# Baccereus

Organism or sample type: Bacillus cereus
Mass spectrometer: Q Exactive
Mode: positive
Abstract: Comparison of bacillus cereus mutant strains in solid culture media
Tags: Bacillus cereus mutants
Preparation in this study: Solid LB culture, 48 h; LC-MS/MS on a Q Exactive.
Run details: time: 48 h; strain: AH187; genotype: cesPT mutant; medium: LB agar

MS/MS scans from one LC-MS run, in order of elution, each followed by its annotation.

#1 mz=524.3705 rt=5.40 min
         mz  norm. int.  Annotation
    86.0964          19   C5H12N+
    95.0855           4
   104.1069          86  C5H14NO+
   124.9996          10  C2H6O4P+
   184.0731         100 C5H15NO4P+
   225.0676           6 C11H14O3P+
   506.3595           8 C26H53NO6P+
   524.3700          17 C26H55NO7P+ precursor
What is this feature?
Fragments are those of a lysophosphatidylcholine. Mass fits LPC 18:0, C26H54NO7P, as [M+H]+. The spectrum gives chain length, not branching or attachment site.

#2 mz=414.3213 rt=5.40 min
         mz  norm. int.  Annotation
    84.0807           5
    85.1011          17    C6H13+
    89.0595          54
    93.0696           6     C7H9+
   119.0852           3
   121.0646          70    C8H9O+
   133.0643           6    C9H9O+
   133.0856          30
   153.8457           3
   165.0906          48 C10H13O2+
   177.1120           5
   209.1165           6 C12H17O3+
   271.1537         100 C14H23O5+
   291.2315           4
   397.2947           7 C23H41O5+
Which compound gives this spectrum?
Composition C23H44NO5+; not identified further.

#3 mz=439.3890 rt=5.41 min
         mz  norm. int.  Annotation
    81.0698           4     C6H9+
    83.0855          11    C6H11+
    85.1011           2
    95.0854           5    C7H11+
    97.1011           9    C7H13+
   107.0854           2
   109.1011           3    C8H13+
   111.1167           4    C8H15+
   116.0704           8 C5H10NO2+
   121.1009           5    C9H13+
   135.1165           5   C10H15+
   247.2412           2
   265.2522          10  C18H33O+
   282.2780           2
   334.3095           3 C22H40NO+
   336.3257           3 C22H42NO+
   380.3155          62 C23H42NO3+
   439.3887         100 C26H51N2O3+ precursor
Which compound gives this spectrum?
Composition C26H51N2O3+; not identified further.

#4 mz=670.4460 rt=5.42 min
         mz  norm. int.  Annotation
    81.0701          16     C6H9+
    83.0855          16    C6H11+
    93.0696           3
    95.0856          32    C7H11+
    97.1011          17    C7H13+
   104.9242           3
   107.0857           4
   109.1010          29    C8H13+
   120.9660          92  CHClF3O+
   123.1168           7    C9H15+
   164.0080         100
   481.4247          75
   507.4402          32
   511.5176           3
   529.4205          35
   588.4268           3
   627.4006          20 C34H55ClF3N4O+
   670.4421          21 C36H60ClF3N5O+ precursor
What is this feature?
Best formula C36H59ClF3N5O as [M+H]+; not identified further.

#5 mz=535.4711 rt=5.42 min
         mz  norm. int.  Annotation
    79.0543           9     C6H7+
    81.0699          56     C6H9+
    83.0856          27    C6H11+
    85.1012          13    C6H13+
    93.0697          10     C7H9+
    95.0854          63    C7H11+
    97.1011          28    C7H13+
   107.0853           7    C8H11+
   109.1011          32    C8H13+
   111.1168          14    C8H15+
   121.1010          21    C9H13+
   123.1167          18    C9H15+
   135.1165          19   C10H15+
   137.1322          11   C10H17+
   149.1321           9   C11H17+
   151.1481           5   C11H19+
   237.2203           6  C16H29O+
   535.4711         100 C34H63O4+ precursor
Best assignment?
Composition C34H63O4+; not identified further. Likely class: Glycerolipids.

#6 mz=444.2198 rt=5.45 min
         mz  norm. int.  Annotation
   120.0442          11   C7H6NO+
   165.0906           2
   178.0319           9  C9H8NOS+
   190.0318         100 C10H8NOS+
   208.0424          45 C10H10NO2S+
   237.1844           2
   249.1845           3
   273.1844           6 C18H25O2+
   426.2091          59 C25H32NO3S+
   444.2194           7 C25H34NO4S+ precursor
Best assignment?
Likely formula C25H33NO4S ([M+H]+, ion C25H34NO4S+).

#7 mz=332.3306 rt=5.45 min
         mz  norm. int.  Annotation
    85.1012           2
    91.0541          52     C7H7+
   119.0855           4    C9H11+
   136.1119          25   C9H14N+
   240.2683          18  C16H34N+
   332.3306         100 C23H42N+ precursor
Annotation?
Composition C23H42N+; not identified further. Likely class: Benzene and substituted derivatives.

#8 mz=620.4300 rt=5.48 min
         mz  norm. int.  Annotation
    81.0698          15     C6H9+
    83.0856          11    C6H11+
    85.1012           3
    95.0854          16    C7H11+
    97.1010          11    C7H13+
   109.1010          19    C8H13+
   121.1008           7    C9H13+
   123.1167          10    C9H15+
   135.1168           3
   209.1897           3
   240.2317           4
   479.4086         100 C30H55O4+
Which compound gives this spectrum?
Lipid: PE 27:1 (C32H62NO8P, [M+H]+). Only the total of carbons and double bonds is known.

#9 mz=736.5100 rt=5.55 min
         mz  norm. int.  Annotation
    79.0540           3
    81.0700          23     C6H9+
    83.0856          16    C6H11+
    85.1009           5    C6H13+
    95.0854          37    C7H11+
    97.1012          11    C7H13+
   107.0857           4    C8H11+
   109.1011          38    C8H13+
   111.1174           4    C8H15+
   121.1010           4
   123.1171           5    C9H15+
   133.1012           3
   135.1171           4
   137.1318           4
   149.1321           3
   299.2573         100 C18H35O3+
   459.1810           3
   547.4714          89 C35H63O4+
Which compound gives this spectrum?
[M+NH4]+ of PG 32:2, C38H71O10P (rule-based lipid annotation).

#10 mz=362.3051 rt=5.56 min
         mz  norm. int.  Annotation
    93.0699           2
    95.0854           2
   121.0646         100    C8H9O+
   138.0912          40  C8H12NO+
   362.3049          26 C23H40NO2+ precursor
Which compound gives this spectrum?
Composition C23H40NO2+; not identified further. Likely class: Phenols.

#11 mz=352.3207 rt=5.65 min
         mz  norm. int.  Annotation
    81.0699           2
    83.0856           2
    95.0854           4
   109.1009           2
   121.1010           2
   292.2992         100  C20H38N+
   293.2831          17  C20H37O+
   310.3100           2
   334.3095           8 C22H40NO+
   352.3204          11 C22H42NO2+ precursor
What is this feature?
Composition C22H42NO2+; not identified further.

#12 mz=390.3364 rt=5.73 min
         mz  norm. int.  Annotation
    93.0699           2
   121.0647         100    C8H9O+
   138.0912          37  C8H12NO+
   390.3363          24 C25H44NO2+ precursor
Which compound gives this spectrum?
Likely formula C25H43NO2 ([M+H]+, ion C25H44NO2+).

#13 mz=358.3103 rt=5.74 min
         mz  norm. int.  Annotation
    81.0700           3
   105.0698         100     C8H9+
   122.0963          68   C8H12N+
   148.0750           3
   358.3103          63 C24H40NO+ precursor
Best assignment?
Likely formula C24H39NO ([M+H]+, ion C24H40NO+).

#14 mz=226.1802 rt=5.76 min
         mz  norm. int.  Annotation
    79.0543          27     C6H7+
    81.0700          90     C6H9+
    83.0855          21    C6H11+
    93.0698          41     C7H9+
    95.0855          94    C7H11+
   105.0695          16     C8H9+
   107.0855          68    C8H11+
   111.0802          15   C7H11O+
   121.1010          30    C9H13+
   131.0854          52   C10H11+
   147.1167          21   C11H15+
   149.1323          31   C11H17+
   163.1479          35   C12H19+
   173.1323         100   C13H17+
   180.1743          21  C12H22N+
   191.1431          27  C13H19O+
   209.1532          22 C13H21O2+
   226.1797          41 C13H24NO2+ precursor
Which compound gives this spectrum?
Level 3: related to the [M+H-H2O]+ ion of Brassylic acid, O=C(O)CCCCCCCCCCCC(=O)O, with +HN -O (-0.9840 Da). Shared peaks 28, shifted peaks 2. Ion formula C13H24NO2+. Suggests O replaced by NH (such as acid to amide). Treat the relationship as a lead only.

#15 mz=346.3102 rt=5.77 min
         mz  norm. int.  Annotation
    81.0699           3
    85.1011           2
    95.0855           4
   105.0697         100     C8H9+
   122.0962          76   C8H12N+
   346.3100          72 C23H40NO+ precursor
What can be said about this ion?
Likely formula C23H39NO ([M+H]+, ion C23H40NO+). Likely class: Fatty Acyls.
Ranked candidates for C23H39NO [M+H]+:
N-(2-phenylethyl)pentadecanamide, CCCCCCCCCCCCCCC(=O)NCCc1ccccc1, p=5%
none of these, p=95%

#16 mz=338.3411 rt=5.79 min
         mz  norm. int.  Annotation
    81.0699          37     C6H9+
    83.0856          61    C6H11+
    85.1012          18    C6H13+
    93.0699          16     C7H9+
    95.0853          43    C7H11+
    97.0646          17    C6H9O+
    97.1011          67    C7H13+
   100.0755          23  C5H10NO+
   109.1010          25    C8H13+
   111.0803          19   C7H11O+
   111.1165          27    C8H15+
   114.0913          17  C6H12NO+
   121.1011          26    C9H13+
   135.1166          30   C10H15+
   149.1320          20   C11H17+
   303.3034          34   C22H39+
   321.3145          40  C22H41O+
   338.3411         100 C22H44NO+ precursor
Annotation?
Composition C22H44NO+; not identified further.

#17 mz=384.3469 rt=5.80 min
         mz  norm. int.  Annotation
    81.0699          16     C6H9+
    83.0856          21    C6H11+
    95.0855          15    C7H11+
    97.0647           7    C6H9O+
    97.1011          26    C7H13+
   100.0756           7  C5H10NO+
   109.1010          13    C8H13+
   111.0804           8   C7H11O+
   111.1169          13    C8H15+
   114.0911          11  C6H12NO+
   121.1012           8    C9H13+
   123.1168           7    C9H15+
   135.1169          12   C10H15+
   149.1317          10   C11H17+
   163.1479           8   C12H19+
   303.3040          18   C22H39+
   321.3144          33  C22H41O+
   338.3412         100 C22H44NO+
Annotation?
Likely formula C23H45NO3 ([M+H]+, ion C23H46NO3+).
Ranked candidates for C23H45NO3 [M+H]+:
23-amino-23-oxotricosanoic acid, NC(=O)CCCCCCCCCCCCCCCCCCCCCC(=O)O, p=14%
none of these, p=86%

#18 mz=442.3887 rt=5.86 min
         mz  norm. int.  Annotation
    92.0705          10 C3H10NO2+
   228.1957           6 C13H26NO2+
   256.2266          15 C15H30NO2+
   270.2422         100 C16H32NO2+
   288.2526           8 C16H34NO3+
   424.3783           2
Which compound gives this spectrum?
Likely formula C26H51NO4 ([M+H]+, ion C26H52NO4+).

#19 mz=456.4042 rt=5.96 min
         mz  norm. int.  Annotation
    81.0701           3
    92.0707          27 C3H10NO2+
   151.1054           2
   182.1902           3
   214.1797          88 C12H24NO2+
   232.1901           5 C12H26NO3+
   235.1835           3
   242.2107          17 C14H28NO2+
   256.2267         100 C15H30NO2+
   270.2424          87 C16H32NO2+
   274.2365           8 C15H32NO3+
   284.2595           3
   288.2529          10 C16H34NO3+
   438.3938           4 C27H52NO3+
   451.9195           2
What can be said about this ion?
Composition C27H54NO4+; not identified further.

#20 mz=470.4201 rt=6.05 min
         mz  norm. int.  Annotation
    92.0705          11 C3H10NO2+
   256.2267         100 C15H30NO2+
   270.2423          27 C16H32NO2+
   274.2371           9 C15H32NO3+
   288.2529           3
   452.4068           2
Annotation?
Composition C28H56NO4+; not identified further. Likely class: Fatty Acyls.

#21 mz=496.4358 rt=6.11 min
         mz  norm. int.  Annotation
    92.0705          14 C3H10NO2+
   242.2109          10 C14H28NO2+
   256.2266          25 C15H30NO2+
   270.2422         100 C16H32NO2+
   274.2386           3
   288.2528          10 C16H34NO3+
   478.4236           3
What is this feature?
Formula only (level 4): C30H57NO4, [M+H]+.

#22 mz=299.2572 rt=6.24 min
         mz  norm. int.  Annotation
    81.0700          15     C6H9+
    83.0855          14    C6H11+
    85.1013          13    C6H13+
    95.0855          23    C7H11+
    97.1011           6    C7H13+
   109.1011          13    C8H13+
   261.2938           3
   299.2573         100 C18H35O3+ precursor
Annotation?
Composition C18H35O3+; not identified further. Possibly formed in the source.

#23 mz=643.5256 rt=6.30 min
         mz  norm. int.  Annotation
   252.2312           9 C16H30NO+
   270.2422         100 C16H32NO2+
   288.2521           3
   370.2583          95 C20H36NO5+
   388.2684           7 C20H38NO6+
   494.4558          52 C31H60NO3+
Identity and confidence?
Likely formula C36H67NO7 ([M+NH4]+, ion C36H71N2O7+).
Ranked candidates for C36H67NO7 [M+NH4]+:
CCCCCCCCCCCCCCCC(=O)OCC(COC(=O)CCC(=O)O)NC(=O)CCCCCCCCCCCC (in silico), p=13%
none of these, p=87%

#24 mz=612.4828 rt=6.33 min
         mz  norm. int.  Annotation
    81.0699           2
    92.0703           3
   101.0236           3
   252.2318          10 C16H30NO+
   270.2422         100 C16H32NO2+
   370.2584          62 C20H36NO5+
   494.4559          31 C31H60NO3+
Annotation?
Composition C35H66NO7+; not identified further.

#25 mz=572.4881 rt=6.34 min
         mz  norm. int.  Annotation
    81.0700          22     C6H9+
    83.0858          22    C6H11+
    95.0854          44    C7H11+
    97.1012          25    C7H13+
   109.1011          27    C8H13+
   111.1165           5    C8H15+
   123.1167          17    C9H15+
   153.9616           5
   229.8604           5
   271.2264          44 C16H31O3+
   283.0836           5
   299.2576          10 C18H35O3+
   312.9717           5
   313.2369         100 C18H33O4+
   367.2834           8
   509.4167           8
   533.4863           5
Identity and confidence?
Ion formula probably C33H66NO6+.

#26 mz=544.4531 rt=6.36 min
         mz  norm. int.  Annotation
    81.0699          18     C6H9+
    83.0856           4
    92.0703           3
    95.0854         100    C7H11+
   109.1012          10    C8H13+
   144.0367           3
   151.1477           9   C11H19+
   169.1586          16  C11H21O+
   237.0709           2
   256.2265          25 C15H30NO2+
   257.2303          20
   270.2426           4 C16H32NO2+
   271.2455           3
   299.2574          43 C18H35O3+
   341.2682           5 C20H37O4+
   509.4212          25 C31H57O5+
   528.7074           2
What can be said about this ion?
Composition C31H62NO6+; not identified further. Likely class: Glycerolipids.

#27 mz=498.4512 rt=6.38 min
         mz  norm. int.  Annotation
    92.0705          12 C3H10NO2+
   256.2267         100 C15H30NO2+
   270.2422          21 C16H32NO2+
   274.2371          10 C15H32NO3+
   480.4404           3
Which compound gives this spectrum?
Composition C30H60NO4+; not identified further. Likely class: Fatty Acyls.

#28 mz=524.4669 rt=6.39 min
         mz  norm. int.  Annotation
    92.0706          13 C3H10NO2+
   256.2267          21 C15H30NO2+
   270.2423         100 C16H32NO2+
   288.2525          11 C16H34NO3+
   506.4598           3
Best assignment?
Likely formula C32H61NO4 ([M+H]+, ion C32H62NO4+).

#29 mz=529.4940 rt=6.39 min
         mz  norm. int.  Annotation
    92.0705           6 C3H10NO2+
   256.2267         100 C15H30NO2+
   270.2423          18 C16H32NO2+
   274.2373          13 C15H32NO3+
   288.2516           2
   480.4404           5 C30H58NO3+
   498.4505           3
What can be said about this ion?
Ion formula probably C31H65N2O4+.
